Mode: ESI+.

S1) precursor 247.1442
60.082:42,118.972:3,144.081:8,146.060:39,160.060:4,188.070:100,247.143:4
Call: Hypaphorine, C[N+](C)(C)C(Cc1c[nH]c2ccccc12)C(=O)O; C14H19N2O2, [M]+. No standard was run. Class: Carboxylic acids and derivatives. Retention time: 85 s.
Ranked candidates for C14H19N2O2 [M]+: Hypaphorine, C[N+](C)(C)C(Cc1c[nH]c2ccccc12)C(=O)O: 0.90 | none of these: 0.10
Peak assignments: 60.082 = C3H10N+ protonated trimethylamine | 144.081 = C10H10N+ | 146.060 = C9H8NO+ | 188.070 = C11H10NO2+ from *C(Cc1c[nH]c2ccccc12)C(=O)O | 247.143 = C14H19N2O2+ precursor

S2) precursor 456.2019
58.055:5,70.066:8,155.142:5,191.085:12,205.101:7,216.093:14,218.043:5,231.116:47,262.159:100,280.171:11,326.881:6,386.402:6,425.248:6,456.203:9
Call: The ion is C25H30NO7+. Retention time: 163 s.
Peak assignments: 70.066 = C4H8N+ | 191.085 = C15H11+ | 205.101 = C16H13+ | 216.093 = C17H12+• | 231.116 = C18H15+ | 262.159 = C19H20N+ | 280.171 = C19H22NO+ | 456.203 = C25H30NO7+ precursor

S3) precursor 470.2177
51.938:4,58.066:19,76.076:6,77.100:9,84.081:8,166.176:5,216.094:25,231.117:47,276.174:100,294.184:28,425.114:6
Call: Likely formula C26H31NO7 ([M+H]+, ion C26H32NO7+). Retention time: 164 s.
Ranked candidates for C26H31NO7 [M+H]+: CN(C)CCC=C1c2ccccc2CC(OC2OC(C(=O)O)C(O)C(O)C2O)c2ccccc21 (in silico): 0.18 | C[N+](C)(CCC=C1c2ccccc2CC(O)c2ccccc21)C1OC(C(=O)[O-])C(O)C(O)C1O: 0.09 | none of these: 0.73
Peak assignments: 58.066 = C3H8N+ | 76.076 = C3H10NO+ | 84.081 = C5H10N+ | 216.094 = C17H12+• | 231.117 = C18H15+ | 276.174 = C20H22N+ | 294.184 = C17H26O4+•

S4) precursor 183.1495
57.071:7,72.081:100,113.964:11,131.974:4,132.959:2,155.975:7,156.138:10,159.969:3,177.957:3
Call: Likely formula C10H18N2O ([M+H]+, ion C10H19N2O+). Retention time: 186 s.
Peak assignments: 57.071 = C4H9+ | 72.081 = C4H10N+ | 156.138 = C9H18NO+

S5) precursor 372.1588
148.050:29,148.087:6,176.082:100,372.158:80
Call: Trazodone, O=c1n(CCCN2CCN(c3cccc(Cl)c3)CC2)nc2ccccn12; C19H22ClN5O, [M+H]+. No standard was run. Class: Diazinanes. Retention time: 188 s.
Ranked candidates for C19H22ClN5O [M+H]+: Trazodone, O=c1n(CCCN2CCN(c3cccc(Cl)c3)CC2)nc2ccccn12: 1.00 | none of these: 0.00
Peak assignments: 148.050 = C7H6N3O+ from *Cn1nc2ccccn2c1=O | 148.087 = C8H10N3+ | 176.082 = C9H10N3O+ from *CCCn1nc2ccccn2c1=O | 372.158 = C19H23ClN5O+ precursor

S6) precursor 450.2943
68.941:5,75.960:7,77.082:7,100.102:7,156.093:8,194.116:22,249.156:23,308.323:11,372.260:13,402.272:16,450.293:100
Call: No confident match or formula. Retention time: 194 s.

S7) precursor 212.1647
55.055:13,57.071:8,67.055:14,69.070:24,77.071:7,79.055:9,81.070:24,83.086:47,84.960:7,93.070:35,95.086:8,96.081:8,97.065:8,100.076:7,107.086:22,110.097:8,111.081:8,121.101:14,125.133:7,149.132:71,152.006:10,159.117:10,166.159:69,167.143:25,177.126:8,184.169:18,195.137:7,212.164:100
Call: The ion is C12H22NO2+. Retention time: 209 s.
Peak assignments: 55.055 = C4H7+ | 57.071 = C4H9+ | 67.055 = C5H7+ | 69.070 = C5H9+ | 79.055 = C6H7+ | 81.070 = C6H9+ | 83.086 = C6H11+ | 93.070 = C7H9+ | 95.086 = C7H11+ | 96.081 = C6H10N+ | 97.065 = C6H9O+ | 100.076 = C5H10NO+ | 107.086 = C8H11+ | 110.097 = C7H12N+ | 111.081 = C7H11O+ | 121.101 = C9H13+ | 125.133 = C9H17+ | 149.132 = C11H17+ | 159.117 = C12H15+ | 166.159 = C11H20N+ | 167.143 = C11H19O+ | 184.169 = C11H22NO+ | 212.164 = C12H22NO2+ precursor

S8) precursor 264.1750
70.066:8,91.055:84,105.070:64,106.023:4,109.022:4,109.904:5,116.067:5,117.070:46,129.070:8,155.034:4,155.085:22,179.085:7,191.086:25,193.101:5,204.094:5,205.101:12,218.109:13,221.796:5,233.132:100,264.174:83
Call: [M+H]+ of Nortriptyline (C19H21N); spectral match. CNCCC=C1c2ccccc2CCc2ccccc21. Retention time: 224 s.
Peak assignments: 70.066 = C4H8N+ | 91.055 = C7H7+ benzyl/tropylium | 105.070 = C8H9+ | 117.070 = C9H9+ | 129.070 = C10H9+ | 155.085 = C12H11+ | 179.085 = C14H11+ | 191.086 = C15H11+ | 193.101 = C15H13+ | 205.101 = C16H13+ from *C=C1c2ccccc2CCc2ccccc21 | 218.109 = C17H14+• | 233.132 = C18H17+ | 264.174 = C19H22N+ precursor

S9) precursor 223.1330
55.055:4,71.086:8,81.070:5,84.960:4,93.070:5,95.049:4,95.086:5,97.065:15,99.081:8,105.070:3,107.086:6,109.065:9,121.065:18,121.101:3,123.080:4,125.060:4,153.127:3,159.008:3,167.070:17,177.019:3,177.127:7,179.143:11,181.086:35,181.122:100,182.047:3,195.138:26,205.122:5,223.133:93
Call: The ion is C13H19O3+. Retention time: 236 s.
Peak assignments: 71.086 = C5H11+ | 81.070 = C6H9+ | 93.070 = C7H9+ | 95.049 = C6H7O+ | 95.086 = C7H11+ | 97.065 = C6H9O+ | 99.081 = C6H11O+ | 107.086 = C8H11+ | 109.065 = C7H9O+ | 121.065 = C8H9O+ | 123.080 = C8H11O+ | 125.060 = C7H9O2+ | 167.070 = C9H11O3+ | 177.127 = C12H17O+ | 179.143 = C12H19O+ | 181.086 = C10H13O3+ | 181.122 = C11H17O2+ | 195.138 = C12H19O2+ | 205.122 = C13H17O2+ | 223.133 = C13H19O3+ precursor

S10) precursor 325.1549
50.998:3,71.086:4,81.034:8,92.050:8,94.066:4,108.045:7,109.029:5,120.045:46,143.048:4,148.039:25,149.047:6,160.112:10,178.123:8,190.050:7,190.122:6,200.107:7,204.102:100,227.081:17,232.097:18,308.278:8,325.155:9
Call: C19H20N2O3, seen as [M+H]+. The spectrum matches Oxyphenbutazone, c1(N2C(=O)C(CCCC)C(=O)N2c2ccccc2)ccc(O)cc1 (MSI level 2). Belongs to Benzenoids > Phenols. Retention time: 251 s.
Peak assignments: 81.034 = C5H5O+ | 92.050 = C6H6N+ | 94.066 = C6H8N+ | 108.045 = C6H6NO+ | 120.045 = C7H6NO+ | 148.039 = C8H6NO2+ | 160.112 = C11H14N+ | 178.123 = C11H16NO+ | 190.050 = C10H8NO3+ | 190.122 = C12H16NO+ | 200.107 = C13H14NO+ | 204.102 = C12H14NO2+ | 227.081 = C13H11N2O2+ | 232.097 = C13H14NO3+ | 325.155 = C19H21N2O3+ precursor

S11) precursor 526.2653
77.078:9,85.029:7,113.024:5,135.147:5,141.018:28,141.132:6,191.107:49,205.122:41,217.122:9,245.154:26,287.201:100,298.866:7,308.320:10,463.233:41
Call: Likely formula C26H36O10 ([M+NH4]+, ion C26H40NO10+). Retention time: 266 s.
Peak assignments: 85.029 = C4H5O2+ | 113.024 = C5H5O3+ | 141.018 = C6H5O4+ | 191.107 = C12H15O2+ | 205.122 = C13H17O2+ | 217.122 = C14H17O2+ | 245.154 = C16H21O2+ | 287.201 = C19H27O2+ | 463.233 = C25H35O8+

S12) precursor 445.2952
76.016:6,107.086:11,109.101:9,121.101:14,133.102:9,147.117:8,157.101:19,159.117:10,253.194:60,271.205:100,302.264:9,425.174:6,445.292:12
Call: The ion is C27H41O5+. Retention time: 312 s.
Peak assignments: 107.086 = C8H11+ | 109.101 = C8H13+ | 121.101 = C9H13+ | 133.102 = C10H13+ | 147.117 = C11H15+ | 157.101 = C12H13+ | 159.117 = C12H15+ | 253.194 = C19H25+ | 271.205 = C19H27O+ | 445.292 = C27H41O5+ precursor

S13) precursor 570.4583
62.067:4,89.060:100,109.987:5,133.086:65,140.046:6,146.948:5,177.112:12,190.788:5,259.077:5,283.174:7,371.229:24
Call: Likely formula C29H60O9 ([M+NH4]+, ion C29H64NO9+). Retention time: 364 s.
Ranked candidates for C29H60O9 [M+NH4]+: CCCCCCCCCCCC(C)OCCOCCOCCOCCOCCOCCOCCOCCO: 0.26 | CCCCCCCCCCCCCOCCOCCOCCOCCOCCOCCOCCOCCO: 0.14 | CCCCCCCCCCC(CC)OCCOCCOCCOCCOCCOCCOCCOCCO (in silico): 0.04 | CCCCCCC(CCCCCC)OCCOCCOCCOCCOCCOCCOCCOCCO (in silico): 0.03 | none of these: 0.53
Peak assignments: 89.060 = C4H9O2+ | 133.086 = C6H13O3+ | 177.112 = C8H17O4+ | 371.229 = C16H35O9+

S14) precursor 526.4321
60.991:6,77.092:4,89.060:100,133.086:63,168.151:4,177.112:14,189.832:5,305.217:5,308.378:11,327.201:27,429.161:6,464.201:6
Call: Likely formula C27H56O8 ([M+NH4]+, ion C27H60NO8+). Class: Organooxygen compounds. Retention time: 365 s.
Ranked candidates for C27H56O8 [M+NH4]+: CCCCCCCCCCCCCOCCOCCOCCOCCOCCOCCOCCO: 0.19 | CCCCCCCCCCCC(C)OCCOCCOCCOCCOCCOCCOCCO (in silico): 0.10 | none of these: 0.71
Peak assignments: 60.991 = CHO3+ | 327.201 = C14H31O8+

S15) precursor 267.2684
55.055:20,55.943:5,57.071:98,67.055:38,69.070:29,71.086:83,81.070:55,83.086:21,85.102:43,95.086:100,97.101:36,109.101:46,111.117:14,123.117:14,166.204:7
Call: The ion is C18H35O+. Retention time: 411 s.
Ranked candidates for C18H34O [M+H]+: octadec-1-yn-3-ol, C#CC(O)CCCCCCCCCCCCCCC: 0.05 | octadec-1-en-5-one, C=CCCC(=O)CCCCCCCCCCCCC: 0.05 | octadec-17-en-6-one, C=CCCCCCCCCCCC(=O)CCCCC: 0.04 | none of these: 0.86
Peak assignments: 55.055 = C4H7+ | 57.071 = C4H9+ | 67.055 = C5H7+ | 69.070 = C5H9+ | 71.086 = C5H11+ | 81.070 = C6H9+ | 83.086 = C6H11+ | 85.102 = C6H13+ | 95.086 = C7H11+ | 97.101 = C7H13+ | 109.101 = C8H13+ | 111.117 = C8H15+ | 123.117 = C9H15+

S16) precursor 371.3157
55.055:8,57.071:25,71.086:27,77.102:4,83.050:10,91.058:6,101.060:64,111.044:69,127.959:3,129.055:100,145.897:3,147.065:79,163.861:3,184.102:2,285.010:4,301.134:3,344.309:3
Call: Di(2-ethylhexyl) adipate, C22H42O4, [M+H]+, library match (level 2). SMILES CCCCC(CC)COC(=O)CCCCC(=O)OCC(CC)CCCC. Retention time: 437 s.
Peak assignments: 55.055 = C4H7+ | 57.071 = C4H9+ from *CCCC | 71.086 = C5H11+ | 83.050 = C5H7O+ | 101.060 = C5H9O2+ | 111.044 = C6H7O2+ | 129.055 = C6H9O3+ | 147.065 = C6H11O4+

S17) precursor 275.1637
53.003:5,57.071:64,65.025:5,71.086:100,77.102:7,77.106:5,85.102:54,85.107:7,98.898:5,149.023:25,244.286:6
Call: The ion is C17H23O3+. Class: Benzene and substituted derivatives. Retention time: 452 s.
Ranked candidates for C17H24O4 [M+H-H2O]+: monoisononyl phthalate, CC(C)CCCCCCOC(=O)c1ccccc1C(=O)O: 0.22 | 2-(3,5,5-trimethylhexoxycarbonyl)benzoic acid, CC(CCOC(=O)c1ccccc1C(=O)O)CC(C)(C)C: 0.05 | none of these: 0.73
Peak assignments: 53.003 = C3HO+ | 57.071 = C4H9+ | 71.086 = C5H11+ | 85.102 = C6H13+ | 149.023 = C8H5O3+

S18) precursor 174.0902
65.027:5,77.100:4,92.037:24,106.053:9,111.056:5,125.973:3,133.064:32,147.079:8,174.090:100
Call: No annotation. Retention time: 515 s.

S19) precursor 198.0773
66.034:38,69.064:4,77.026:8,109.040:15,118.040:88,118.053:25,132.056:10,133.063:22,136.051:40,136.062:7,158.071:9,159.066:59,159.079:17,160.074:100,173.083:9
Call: Precursor ion composition C10H8N5+; no structure assigned. Retention time: 617 s.
Peak assignments: 66.034 = C4H4N+ | 118.040 = C6H4N3+ | 118.053 = C7H6N2+• | 132.056 = C7H6N3+ | 158.071 = C9H8N3+ | 159.066 = C8H7N4+

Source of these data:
Species: Homo sapiens
Mass spectrometer: Q Exactive
Clinical group: rheumatoid arthritis
Time: visit T3
Method: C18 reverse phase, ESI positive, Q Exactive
Material: blood plasma
Treatment: anti-inflammatory diet
Extract: methanol-water (1:1)
Dataset: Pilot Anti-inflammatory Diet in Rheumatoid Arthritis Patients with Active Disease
